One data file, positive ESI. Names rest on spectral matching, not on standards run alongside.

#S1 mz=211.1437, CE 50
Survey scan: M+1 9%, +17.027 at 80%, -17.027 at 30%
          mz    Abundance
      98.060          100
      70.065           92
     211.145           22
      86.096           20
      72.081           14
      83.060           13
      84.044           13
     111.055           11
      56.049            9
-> Ion formula C11H19N2O2+; adduct and structure open. Observed at 18.4 min.
Peak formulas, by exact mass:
  56.049 = C3H6N+
  70.065 = C4H8N+
  72.081 = C4H10N+
  83.060 = C4H7N2+
  84.044 = C4H6NO+
  86.096 = C5H12N+
  98.060 = C5H8NO+
  111.055 = C5H7N2O+
  211.145 = C11H19N2O2+ precursor

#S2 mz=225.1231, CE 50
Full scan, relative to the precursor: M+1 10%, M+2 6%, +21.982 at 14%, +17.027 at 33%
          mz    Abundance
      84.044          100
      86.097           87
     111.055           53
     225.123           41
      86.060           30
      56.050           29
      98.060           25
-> Ion formula C11H17N2O3+; adduct and structure open. Observed at 18.4 min.
Peak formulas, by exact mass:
  56.050 = C3H6N+
  84.044 = C4H6NO+
  86.060 = C4H8NO+
  86.097 = C5H12N+
  98.060 = C5H8NO+
  111.055 = C5H7N2O+
  225.123 = C11H17N2O3+ precursor

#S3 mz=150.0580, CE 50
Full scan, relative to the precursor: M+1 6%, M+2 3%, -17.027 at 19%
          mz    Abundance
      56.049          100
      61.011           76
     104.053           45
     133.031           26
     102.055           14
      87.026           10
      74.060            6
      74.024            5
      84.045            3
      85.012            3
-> Neutral formula C5H11NO2S ([M+H]+); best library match Methionine, SMILES CSCCC(N)C(=O)O. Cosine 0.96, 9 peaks. Observed at 18.4 min.
Peak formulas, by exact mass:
  56.049 = C3H6N+ (loss of C2H6O2S)
  61.011 = C2H5S+ (loss of C3H7NO2)
  74.024 = C2H4NO2+ (loss of C3H8S)
  74.060 = C3H8NO+ (loss of C2H4OS)
  84.045 = C4H6NO+ (loss of CH6OS)
  87.026 = C4H7S+ (loss of CH5NO2)
  102.055 = C4H8NO2+ (loss of CH4S)
  104.053 = C4H10NS+ (loss of CH2O2)
  133.031 = C5H9O2S+ (loss of NH3)

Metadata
Organism: Escherichia coli
Mass spectrometer: Thermo Orbitrap Exploris 240
Material: culture supernatant
Dose: 4x MIC
Strain: clinical isolate
Time: 2 h
Project: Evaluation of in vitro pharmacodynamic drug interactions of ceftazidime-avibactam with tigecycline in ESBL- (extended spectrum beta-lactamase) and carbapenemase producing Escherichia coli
